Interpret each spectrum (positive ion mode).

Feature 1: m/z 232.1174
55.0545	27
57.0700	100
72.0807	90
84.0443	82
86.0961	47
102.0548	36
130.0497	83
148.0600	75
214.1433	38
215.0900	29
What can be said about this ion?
Ion C10H18NO5+, likely [M+H]+ of C10H17NO5; structure open. Likely class: Carboxylic acids and derivatives. Estimated probability 0.98. RT 3.5 min.
Chance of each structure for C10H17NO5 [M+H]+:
- CC(C)CC(=O)NC(CCC(=O)O)C(=O)O: 11%
- 2-(2-methylbutanoylamino)pentanedioic acid, CCC(C)C(=O)NC(CCC(=O)O)C(=O)O: 5%
- something else: 84%
Peak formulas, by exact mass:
- 55.0545 C4H7+
- 57.0700 C4H9+
- 72.0807 C4H10N+
- 84.0443 C4H6NO+
- 86.0961 C5H12N+
- 102.0548 C4H8NO2+
- 130.0497 C5H8NO3+
- 148.0600 C5H10NO4+ loss of C5H8O
- 215.0900 C10H15O5+ loss of NH3

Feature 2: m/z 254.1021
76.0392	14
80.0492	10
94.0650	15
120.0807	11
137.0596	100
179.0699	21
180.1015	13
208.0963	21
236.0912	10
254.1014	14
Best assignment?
Ion C12H16NO5+, likely [M+H]+ of C12H15NO5; structure open. Estimated probability 0.97. RT 3.6 min.
Chance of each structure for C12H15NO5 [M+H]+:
- 2-[3-(4-hydroxy-3-methoxyphenyl)propanoylamino]acetic acid, COc1cc(CCC(=O)NCC(=O)O)ccc1O (in silico): 17%
- Dihydroferuloylglycine, COc1cc(CCC(=O)OC(=O)CN)ccc1O: 5%
- something else: 78%
Peak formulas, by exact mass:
- 76.0392 C2H6NO2+
- 80.0492 C5H6N+
- 94.0650 C6H8N+
- 120.0807 C8H10N+
- 137.0596 C8H9O2+
- 179.0699 C10H11O3+ loss of C2H5NO2
- 180.1015 C10H14NO2+ loss of C2H2O3
- 208.0963 C11H14NO3+ loss of CH2O2
- 236.0912 C12H14NO4+ loss of H2O
- 254.1014 precursor

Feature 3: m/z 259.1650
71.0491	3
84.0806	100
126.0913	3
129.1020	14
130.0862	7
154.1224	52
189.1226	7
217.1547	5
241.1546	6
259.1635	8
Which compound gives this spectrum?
Ion C12H23N2O4+, likely [M+H]+ of C12H22N2O4; structure open. Likely class: Carboxylic acids and derivatives. Estimated probability 0.98. RT 3.6 min.
Chance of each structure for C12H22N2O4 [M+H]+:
- CCCC(=O)NCCCCC(NC(C)=O)C(=O)O (in silico): 20%
- CCCC(=O)NC(CCCCNC(C)=O)C(=O)O (in silico): 4%
- something else: 76%
Peak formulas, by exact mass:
- 84.0806 C5H10N+
- 129.1020 C6H13N2O+
- 130.0862 C6H12NO2+
- 154.1224 C9H16NO+
- 189.1226 C8H17N2O3+ loss of C4H6O
- 217.1547 C10H21N2O3+ loss of C2H2O
- 241.1546 C12H21N2O3+ loss of H2O
- 259.1635 precursor

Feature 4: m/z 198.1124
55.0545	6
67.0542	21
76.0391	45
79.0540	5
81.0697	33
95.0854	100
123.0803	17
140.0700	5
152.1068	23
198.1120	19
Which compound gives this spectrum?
Composition C10H16NO3+; not identified further. Likely class: Carboxylic acids and derivatives. Estimated probability 1.00. RT 3.6 min.
Peak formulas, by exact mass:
- 55.0545 C4H7+
- 67.0542 C5H7+
- 76.0391 C2H6NO2+
- 79.0540 C6H7+
- 81.0697 C6H9+
- 95.0854 C7H11+
- 123.0803 C8H11O+ loss of C2H5NO2
- 140.0700 C7H10NO2+ loss of C3H6O
- 152.1068 C9H14NO+ loss of CH2O2
- 198.1120 precursor

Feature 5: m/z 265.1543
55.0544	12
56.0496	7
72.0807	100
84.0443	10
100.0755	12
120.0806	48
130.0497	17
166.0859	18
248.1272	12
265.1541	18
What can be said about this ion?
Level 3: C14H20N2O3 | [M+H]+ | Valylphenylalanine or isomer | CC(C)C(N)C(=O)NC(Cc1ccccc1)C(=O)O. Belongs to Organic acids and derivatives > Carboxylic acids and derivatives. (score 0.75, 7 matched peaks). RT 3.6 min.
Peak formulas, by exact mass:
- 55.0544 C4H7+
- 72.0807 C4H10N+
- 120.0806 C8H10N+
- 166.0859 C9H12NO2+ loss of C5H9NO
- 265.1541 precursor

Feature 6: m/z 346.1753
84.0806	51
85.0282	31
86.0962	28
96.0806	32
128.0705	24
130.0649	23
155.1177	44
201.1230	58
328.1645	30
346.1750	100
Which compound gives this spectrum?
Best ion formula, uncertain: C18H24N3O4+. Estimated probability 0.70. RT 3.6 min.
Chance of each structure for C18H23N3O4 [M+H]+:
- CC(=O)NC(CCCCNCC(=O)c1c[nH]c2ccccc12)C(=O)O (in silico): 16%
- something else: 84%
Peak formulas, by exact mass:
- 84.0806 C5H10N+
- 85.0282 C4H5O2+
- 86.0962 C5H12N+
- 96.0806 C6H10N+
- 128.0705 C6H10NO2+
- 130.0649 C9H8N+
- 155.1177 C8H15N2O+
- 201.1230 C9H17N2O3+
- 328.1645 C18H22N3O3+ loss of H2O
- 346.1750 precursor

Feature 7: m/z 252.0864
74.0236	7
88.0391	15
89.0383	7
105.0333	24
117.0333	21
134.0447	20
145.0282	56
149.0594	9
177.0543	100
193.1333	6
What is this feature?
Ion C12H14NO5+, likely [M+H]+ of C12H13NO5; structure open. Estimated probability 0.99. RT 3.7 min.
Chance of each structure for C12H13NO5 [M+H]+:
- N-feruloylglycine, COc1cc(C=CC(=O)NCC(=O)O)ccc1O: 21%
- Phenylacetylaspartic acid, O=C(O)CC(NC(=O)Cc1ccccc1)C(=O)O: 14%
- COc1cc(C=CC(=O)O)ccc1OC(=O)CN (in silico): 4%
- something else: 61%
Peak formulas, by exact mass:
- 74.0236 C2H4NO2+
- 88.0391 C3H6NO2+
- 89.0383 C7H5+
- 105.0333 C7H5O+
- 117.0333 C8H5O+
- 134.0447 C4H8NO4+
- 145.0282 C9H5O2+
- 149.0594 C9H9O2+
- 177.0543 C10H9O3+ loss of C2H5NO2

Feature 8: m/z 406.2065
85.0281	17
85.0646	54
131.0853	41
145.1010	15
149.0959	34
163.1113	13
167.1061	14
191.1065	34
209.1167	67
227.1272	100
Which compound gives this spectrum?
[M+NH4]+ of 12:4+3O fatty acyl hexoside (C18H28O9); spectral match. O=C(O)CC1CCC(=O)C1CC=CCCOC1OC(CO)C(O)C(O)C1O Stereochemistry is not determined. Belongs to Lipids and lipid-like molecules > Fatty Acyls. RT 3.7 min.
Peak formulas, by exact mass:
- 85.0281 C4H5O2+
- 85.0646 C5H9O+
- 131.0853 C10H11+
- 145.1010 C11H13+
- 149.0959 C10H13O+
- 163.1113 C11H15O+
- 167.1061 C10H15O2+
- 191.1065 C12H15O2+
- 209.1167 C12H17O3+
- 227.1272 C12H19O4+

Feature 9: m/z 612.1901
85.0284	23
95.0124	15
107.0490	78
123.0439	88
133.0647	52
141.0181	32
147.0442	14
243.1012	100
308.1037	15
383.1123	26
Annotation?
Ion C27H34NO15+, likely [M+NH4]+ of C27H30O15; structure open. Estimated probability 0.98. RT 3.8 min.
Peak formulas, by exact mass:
- 85.0284 C4H5O2+
- 95.0124 C5H3O2+
- 107.0490 C7H7O+
- 123.0439 C7H7O2+
- 133.0647 C9H9O+
- 141.0181 C6H5O4+
- 147.0442 C9H7O2+
- 243.1012 C15H15O3+
- 308.1037 C19H16O4+•
- 383.1123 C21H19O7+

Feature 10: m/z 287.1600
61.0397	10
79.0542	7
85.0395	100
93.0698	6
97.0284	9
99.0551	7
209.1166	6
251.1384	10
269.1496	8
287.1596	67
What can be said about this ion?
Best ion formula, uncertain: C13H23N2O5+. Estimated probability 0.72. RT 3.8 min.
Peak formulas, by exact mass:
- 79.0542 C6H7+
- 85.0395 C3H5N2O+
- 93.0698 C7H9+
- 97.0284 C5H5O2+
- 99.0551 C4H7N2O+
- 209.1166 C12H17O3+ loss of CH6N2O2
- 251.1384 C13H19N2O3+ loss of 2 H2O
- 269.1496 C13H21N2O4+ loss of H2O
- 287.1596 precursor

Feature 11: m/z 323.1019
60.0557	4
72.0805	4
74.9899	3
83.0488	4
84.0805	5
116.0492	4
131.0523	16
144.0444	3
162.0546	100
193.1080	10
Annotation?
Composition C18H15N2O4+; not identified further. Estimated probability 0.96. RT 3.8 min.
Peak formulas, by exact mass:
- 83.0488 C5H7O+
- 162.0546 C9H8NO2+

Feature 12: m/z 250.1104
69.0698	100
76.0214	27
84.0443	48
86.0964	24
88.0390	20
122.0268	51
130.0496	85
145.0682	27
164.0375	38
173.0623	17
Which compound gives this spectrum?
Ion C10H20NO4S+, likely [M+H]+ of C10H19NO4S; structure open. Likely class: Carboxylic acids and derivatives. Estimated probability 0.98. RT 3.8 min.
Chance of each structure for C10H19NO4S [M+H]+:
- CCCC(O)CSCC(NC(C)=O)C(=O)O (in silico): 15%
- CC(=O)NC(CSCCC(C)(C)O)C(=O)O: 4%
- something else: 81%
Peak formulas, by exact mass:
- 69.0698 C5H9+
- 76.0214 C2H6NS+
- 84.0443 C4H6NO+
- 86.0964 C5H12N+
- 88.0390 C3H6NO2+
- 122.0268 C3H8NO2S+
- 130.0496 C5H8NO3+
- 145.0682 C7H13OS+
- 164.0375 C5H10NO3S+ loss of C5H10O
- 173.0623 C8H13O2S+ loss of C2H7NO2

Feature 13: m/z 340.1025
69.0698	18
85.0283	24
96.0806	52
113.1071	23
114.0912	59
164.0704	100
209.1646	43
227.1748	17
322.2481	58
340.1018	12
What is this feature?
Ion C15H18NO8+, likely [M+H]+ of C15H17NO8; structure open. Likely class: Organooxygen compounds. Estimated probability 0.95. RT 3.9 min.
Chance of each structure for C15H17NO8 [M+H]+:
- O=C1CCc2cc(OC3OC(C(=O)O)C(O)C(O)C3O)ccc2N1: 11%
- something else: 89%
Peak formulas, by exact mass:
- 69.0698 C5H9+
- 85.0283 C4H5O2+
- 96.0806 C6H10N+
- 114.0912 C6H12NO+
- 164.0704 C9H10NO2+
- 340.1018 precursor

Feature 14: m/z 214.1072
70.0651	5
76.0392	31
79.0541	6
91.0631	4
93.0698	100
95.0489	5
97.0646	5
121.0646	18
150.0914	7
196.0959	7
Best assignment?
Ion C10H16NO4+, likely [M+H]+ of C10H15NO4; structure open. Likely class: Carboxylic acids and derivatives. Estimated probability 0.82. RT 3.9 min.
Peak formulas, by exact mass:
- 70.0651 C4H8N+
- 76.0392 C2H6NO2+
- 79.0541 C6H7+
- 93.0698 C7H9+
- 95.0489 C6H7O+
- 97.0646 C6H9O+
- 121.0646 C8H9O+ loss of C2H7NO3
- 150.0914 C9H12NO+ loss of CH2O2 + H2O
- 196.0959 C10H14NO3+ loss of H2O

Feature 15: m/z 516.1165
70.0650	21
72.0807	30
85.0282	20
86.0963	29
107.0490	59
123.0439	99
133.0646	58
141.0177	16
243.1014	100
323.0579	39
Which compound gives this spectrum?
Composition C21H26NO12S+; not identified further. Estimated probability 0.98. RT 3.9 min.
Peak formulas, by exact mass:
- 85.0282 C4H5O2+
- 107.0490 C7H7O+
- 123.0439 C7H7O2+
- 133.0646 C9H9O+
- 141.0177 C6H5O4+
- 243.1014 C15H15O3+
- 323.0579 C15H15O6S+

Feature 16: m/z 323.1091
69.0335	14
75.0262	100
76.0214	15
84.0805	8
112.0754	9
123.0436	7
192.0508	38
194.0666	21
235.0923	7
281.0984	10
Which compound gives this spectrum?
Ion C12H23N2O4S2+, likely [M+H]+ of C12H22N2O4S2; structure open. Likely class: Carboxylic acids and derivatives. Estimated probability 0.98. RT 3.9 min.
Chance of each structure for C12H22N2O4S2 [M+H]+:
- CSCCNC(=O)CC(C)SCC(NC(C)=O)C(=O)O (in silico): 13%
- something else: 87%
Peak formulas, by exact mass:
- 69.0335 C4H5O+
- 75.0262 C3H7S+
- 76.0214 C2H6NS+
- 84.0805 C5H10N+
- 112.0754 C6H10NO+
- 123.0436 C7H7O2+
- 192.0508 C7H14NOS2+
- 194.0666 C7H16NOS2+
- 235.0923 C9H19N2OS2+ loss of C3H4O3
- 281.0984 C10H21N2O3S2+ loss of C2H2O

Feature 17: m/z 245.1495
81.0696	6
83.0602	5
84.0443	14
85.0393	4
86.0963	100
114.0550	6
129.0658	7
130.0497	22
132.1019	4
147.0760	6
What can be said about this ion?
Ion C11H21N2O4+, likely [M+H]+ of C11H20N2O4; structure open. Likely class: Carboxylic acids and derivatives. Estimated probability 0.99. RT 3.9 min.
Peak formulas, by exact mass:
- 81.0696 C6H9+
- 83.0602 C4H7N2+
- 84.0443 C4H6NO+
- 86.0963 C5H12N+
- 114.0550 C5H8NO2+
- 129.0658 C5H9N2O2+
- 130.0497 C5H8NO3+
- 147.0760 C5H11N2O3+ loss of C6H10O

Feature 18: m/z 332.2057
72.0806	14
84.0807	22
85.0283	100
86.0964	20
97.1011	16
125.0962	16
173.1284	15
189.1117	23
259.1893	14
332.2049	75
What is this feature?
[M+H]+ of CAR 9:1;O2, C16H29NO6 (rule-based lipid annotation). RT 3.9 min.
Peak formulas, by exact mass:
- 72.0806 C4H10N+
- 84.0807 C5H10N+
- 85.0283 C4H5O2+
- 86.0964 C5H12N+
- 97.1011 C7H13+
- 125.0962 C8H13O+
- 189.1117 C9H17O4+
- 259.1893 C14H27O4+ loss of C2H3NO2
- 332.2049 precursor

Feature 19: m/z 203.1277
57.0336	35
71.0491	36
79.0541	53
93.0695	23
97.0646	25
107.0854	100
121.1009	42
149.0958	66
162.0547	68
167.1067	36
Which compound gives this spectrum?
Composition C10H19O4+; not identified further. Estimated probability 0.98. RT 4.0 min.
Peak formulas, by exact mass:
- 57.0336 C3H5O+
- 71.0491 C4H7O+
- 79.0541 C6H7+
- 93.0695 C7H9+
- 97.0646 C6H9O+
- 107.0854 C8H11+ loss of C2H8O4
- 121.1009 C9H13+ loss of CH6O4
- 149.0958 C10H13O+ loss of 3 H2O
- 167.1067 C10H15O2+ loss of 2 H2O

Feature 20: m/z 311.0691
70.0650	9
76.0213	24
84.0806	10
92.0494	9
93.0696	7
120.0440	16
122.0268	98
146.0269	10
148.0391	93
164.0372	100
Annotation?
Ion C13H15N2O5S+, likely [M+H]+ of C13H14N2O5S; structure open. Likely class: Carboxylic acids and derivatives. Estimated probability 0.95. RT 4.1 min.
Peak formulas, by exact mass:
- 70.0650 C4H8N+
- 76.0213 C2H6NS+
- 84.0806 C5H10N+
- 92.0494 C6H6N+
- 93.0696 C7H9+
- 120.0440 C7H6NO+
- 122.0268 C3H8NO2S+
- 146.0269 C5H8NO2S+
- 148.0391 C8H6NO2+
- 164.0372 C5H10NO3S+

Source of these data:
Species: Mus musculus
Acquired on: Q Exactive
Preparation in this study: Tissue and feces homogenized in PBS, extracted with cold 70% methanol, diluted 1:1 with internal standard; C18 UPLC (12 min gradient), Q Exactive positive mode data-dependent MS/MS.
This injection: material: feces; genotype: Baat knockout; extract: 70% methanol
Study: BAAT knockout mouse metabolome
MassIVE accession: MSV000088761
